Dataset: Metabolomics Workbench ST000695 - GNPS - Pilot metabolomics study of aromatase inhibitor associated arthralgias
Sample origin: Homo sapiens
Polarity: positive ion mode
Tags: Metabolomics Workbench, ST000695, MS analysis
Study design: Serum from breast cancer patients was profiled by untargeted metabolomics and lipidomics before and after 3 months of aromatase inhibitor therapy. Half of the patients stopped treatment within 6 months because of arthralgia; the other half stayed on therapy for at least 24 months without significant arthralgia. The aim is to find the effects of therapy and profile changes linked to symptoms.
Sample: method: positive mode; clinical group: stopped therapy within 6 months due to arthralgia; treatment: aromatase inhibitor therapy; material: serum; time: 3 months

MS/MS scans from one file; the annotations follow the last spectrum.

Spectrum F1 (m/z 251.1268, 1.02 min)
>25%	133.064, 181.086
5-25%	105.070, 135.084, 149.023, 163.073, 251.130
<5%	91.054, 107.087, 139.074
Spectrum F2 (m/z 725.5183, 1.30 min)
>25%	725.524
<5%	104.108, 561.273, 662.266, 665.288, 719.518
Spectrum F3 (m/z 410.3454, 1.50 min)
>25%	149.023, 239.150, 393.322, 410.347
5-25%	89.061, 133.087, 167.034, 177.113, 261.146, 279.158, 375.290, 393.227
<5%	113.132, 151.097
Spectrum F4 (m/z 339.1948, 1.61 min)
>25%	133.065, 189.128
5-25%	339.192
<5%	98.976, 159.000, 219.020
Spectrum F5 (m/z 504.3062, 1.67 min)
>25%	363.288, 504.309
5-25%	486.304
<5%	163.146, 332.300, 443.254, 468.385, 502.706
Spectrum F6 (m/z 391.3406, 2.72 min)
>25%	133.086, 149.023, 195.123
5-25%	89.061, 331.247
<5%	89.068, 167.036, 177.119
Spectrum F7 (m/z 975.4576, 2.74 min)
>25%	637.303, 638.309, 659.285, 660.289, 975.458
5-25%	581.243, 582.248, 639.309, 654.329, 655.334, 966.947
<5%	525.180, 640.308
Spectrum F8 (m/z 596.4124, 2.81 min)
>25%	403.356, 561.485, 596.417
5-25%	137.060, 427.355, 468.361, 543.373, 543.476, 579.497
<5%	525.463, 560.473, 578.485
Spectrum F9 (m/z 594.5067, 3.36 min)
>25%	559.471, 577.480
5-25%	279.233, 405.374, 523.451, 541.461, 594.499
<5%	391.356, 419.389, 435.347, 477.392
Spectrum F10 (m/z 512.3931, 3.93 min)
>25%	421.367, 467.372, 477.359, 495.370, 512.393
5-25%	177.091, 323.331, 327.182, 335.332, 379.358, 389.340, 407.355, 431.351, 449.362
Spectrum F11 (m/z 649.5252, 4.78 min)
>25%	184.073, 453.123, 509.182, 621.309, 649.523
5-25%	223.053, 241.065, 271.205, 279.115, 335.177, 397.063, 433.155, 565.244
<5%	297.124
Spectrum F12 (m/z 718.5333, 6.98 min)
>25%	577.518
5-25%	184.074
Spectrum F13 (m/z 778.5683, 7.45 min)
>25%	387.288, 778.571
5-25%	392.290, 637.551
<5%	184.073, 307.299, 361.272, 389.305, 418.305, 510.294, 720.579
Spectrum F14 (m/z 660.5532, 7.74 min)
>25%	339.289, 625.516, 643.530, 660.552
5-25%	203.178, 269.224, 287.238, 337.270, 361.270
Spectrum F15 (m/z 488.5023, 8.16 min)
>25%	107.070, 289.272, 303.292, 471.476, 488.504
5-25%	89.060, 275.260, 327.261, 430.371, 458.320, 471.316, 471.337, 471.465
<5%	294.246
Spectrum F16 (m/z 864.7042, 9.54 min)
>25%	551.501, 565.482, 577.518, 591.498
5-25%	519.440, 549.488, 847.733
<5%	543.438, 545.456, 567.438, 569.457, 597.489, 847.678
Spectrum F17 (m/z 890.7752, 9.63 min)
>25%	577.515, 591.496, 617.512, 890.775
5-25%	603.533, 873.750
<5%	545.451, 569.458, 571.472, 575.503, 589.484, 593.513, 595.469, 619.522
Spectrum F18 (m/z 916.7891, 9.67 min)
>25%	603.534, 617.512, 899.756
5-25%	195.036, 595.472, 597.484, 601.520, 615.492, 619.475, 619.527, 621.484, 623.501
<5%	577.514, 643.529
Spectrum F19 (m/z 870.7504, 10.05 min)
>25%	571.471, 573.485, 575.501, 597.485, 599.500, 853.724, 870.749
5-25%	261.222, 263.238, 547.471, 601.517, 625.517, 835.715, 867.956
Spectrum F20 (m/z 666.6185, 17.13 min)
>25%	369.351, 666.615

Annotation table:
F1 (251.1268): Likely formula C14H18O4 ([M+H]+, ion C14H19O4+).
Peak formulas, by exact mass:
251.130: C14H19O4+ (precursor)
181.086: C10H13O3+ loss of C4H6O
149.023: C8H5O3+
133.064: C9H9O+
107.087: C8H11+
105.070: C8H9+
Structure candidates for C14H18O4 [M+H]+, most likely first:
16% 2-methylpropanoyloxymethyl 4-ethylbenzoate, CCc1ccc(C(=O)OCOC(=O)C(C)C)cc1
84% not listed
F2 (725.5183): Not annotated.
F3 (410.3454): Likely formula C21H44O6 ([M+NH4]+, ion C21H48NO6+). Class: Organooxygen compounds.
Peak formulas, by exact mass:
410.347: C21H48NO6+ (precursor)
393.322: C21H45O6+ loss of NH3
239.150: C10H23O6+
151.097: C6H15O4+
Structure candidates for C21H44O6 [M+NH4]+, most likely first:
38% 2-[2-[2-[2-(2-undecoxyethoxy)ethoxy]ethoxy]ethoxy]ethanol, CCCCCCCCCCCOCCOCCOCCOCCOCCO
10% CCCCCCC(C)CCCOCCOCCOCCOCCOCCO
10% CCCCCCCC(C)CCOCCOCCOCCOCCOCCO
4% CC(C)CCCCCCCCOCCOCCOCCOCCOCCO
3% CCCCC(CC)CCCCOCCOCCOCCOCCOCCO
35% not listed
F4 (339.1948): Composition C22H27O3+; not identified further.
Peak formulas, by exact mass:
339.192: C22H27O3+ (precursor)
189.128: C13H17O+
133.065: C9H9O+
F5 (504.3062): Lipid: LPE 20:3 (C25H46NO7P, [M+H]+).
Peak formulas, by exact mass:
504.309: C25H47NO7P+ (precursor)
443.254: C23H40O6P+ loss of C2H7NO
363.288: C23H39O3+
F6 (391.3406): Likely formula C22H46O5 ([M+H]+, ion C22H47O5+).
Peak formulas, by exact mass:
195.123: C8H19O5+
Structure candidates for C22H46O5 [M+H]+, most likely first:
38% 2-[2-[2-(2-tetradecoxyethoxy)ethoxy]ethoxy]ethanol, CCCCCCCCCCCCCCOCCOCCOCCOCCO
3% CCCCCCCCCCCCC(C)OCCOCCOCCOCCO (in silico)
59% not listed
F7 (975.4576): Unassigned.
F8 (596.4124): Likely formula C33H54O8 ([M+NH4]+, ion C33H58NO8+).
Peak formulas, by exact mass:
596.417: C33H58NO8+ (precursor)
468.361: C31H48O3+•
427.355: C29H47O2+
403.356: C27H47O2+
137.060: C8H9O2+
F9 (594.5067): Likely formula C36H64O5 ([M+NH4]+, ion C36H68NO5+).
Peak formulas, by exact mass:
577.480: C36H65O5+ loss of NH3
559.471: C36H63O4+ loss of H2O + NH3
541.461: C36H61O3+ loss of 2 H2O + NH3
523.451: C36H59O2+ loss of H9NO3
477.392: C30H53O4+
419.389: C28H51O2+
405.374: C27H49O2+
279.233: C18H31O2+
F10 (512.3931): Likely formula C29H50O6 ([M+NH4]+, ion C29H54NO6+).
Peak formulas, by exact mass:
512.393: C29H54NO6+ (precursor)
495.370: C29H51O6+ loss of NH3
477.359: C29H49O5+ loss of H2O + NH3
467.372: C28H51O5+ loss of CH3NO
449.362: C28H49O4+ loss of CH5NO2
431.351: C28H47O3+ loss of CH7NO3
421.367: C27H49O3+ loss of C2H5NO3
407.355: C26H47O3+
389.340: C26H45O2+
379.358: C25H47O2+
335.332: C23H43O+
327.182: C17H27O6+
323.331: C22H43O+
177.091: C11H13O2+
F11 (649.5252): Fragments are those of a sphingomyelin. Mass fits SM 30:0;O2, C35H73N2O6P, as [M+H]+.
Peak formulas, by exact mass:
649.523: C35H74N2O6P+ (precursor)
271.205: C19H27O+
223.053: C11H12O3P+
184.073: C5H15NO4P+
F12 (718.5333): Composition C39H77NO8P+; not identified further. Class: Glycerophospholipids.
Peak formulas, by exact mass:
577.518: C37H69O4+
184.074: C5H15NO4P+
F13 (778.5683): Composition C45H81NO7P+; not identified further. Class: Glycerophospholipids.
Peak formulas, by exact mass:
778.571: C45H81NO7P+ (precursor)
392.290: C24H40O4+•
389.305: C25H41O3+
387.288: C25H39O3+
361.272: C23H37O3+
F14 (660.5532): Composition C39H75NNaO5+; not identified further. This ion alone may not settle the call.
Peak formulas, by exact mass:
660.552: C39H75NNaO5+ (precursor)
643.530: C39H72NaO5+ loss of NH3
361.270: C21H38NaO3+
337.270: C19H38NaO3+
287.238: C20H31O+
F15 (488.5023): Likely formula C30H62O3 ([M+NH4]+, ion C30H66NO3+). Class: Organooxygen compounds.
Peak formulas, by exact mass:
488.504: C30H66NO3+ (precursor)
471.476: C30H63O3+ loss of NH3
303.292: C18H39O3+
275.260: C16H35O3+
107.070: C4H11O3+
Structure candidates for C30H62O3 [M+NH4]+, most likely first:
22% 1-[2-(2-tridecoxyethoxy)ethoxy]tridecane, CCCCCCCCCCCCCOCCOCCOCCCCCCCCCCCCC
9% 1-[2-(2-dodecoxyethoxy)ethoxy]tetradecane, CCCCCCCCCCCCCCOCCOCCOCCCCCCCCCCCC
4% CCCCCCCCCCCCCCCCCCCCCCCCCCOCCOCCO (in silico)
65% not listed
F16 (864.7042): Ion formula probably C55H94NO6+.
Peak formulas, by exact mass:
597.489: C39H65O4+
591.498: C37H67O5+
577.518: C37H69O4+
565.482: C35H65O5+
551.501: C35H67O4+
549.488: C35H65O4+
545.456: C35H61O4+
519.440: C33H59O4+
F17 (890.7752): Precursor ion composition C55H104NO7+; no structure assigned.
Peak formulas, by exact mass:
890.775: C55H104NO7+ (precursor)
617.512: C39H69O5+
603.533: C39H71O4+
593.513: C37H69O5+
591.496: C37H67O5+
589.484: C37H65O5+
575.503: C37H67O4+
F18 (916.7891): Likely formula C57H102O7 ([M+NH4]+, ion C57H106NO7+). Class: Glycerolipids.
Peak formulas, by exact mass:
643.529: C41H71O5+
619.527: C39H71O5+
617.512: C39H69O5+
603.534: C39H71O4+
601.520: C39H69O4+
F19 (870.7504): Formula only (level 4): ion C55H100NO6+; adduct uncertain.
Peak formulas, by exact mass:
870.749: C55H100NO6+ (precursor)
835.715: C55H95O5+ loss of H2O + NH3
625.517: C41H69O4+
601.517: C39H69O4+
597.485: C39H65O4+
571.471: C37H63O4+
547.471: C35H63O4+
263.238: C18H31O+
261.222: C18H29O+
F20 (666.6185): [M+NH4]+ of CE 18:2, C45H76O2.
Peak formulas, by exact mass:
666.615: C45H80NO2+ (precursor)
369.351: C27H45+
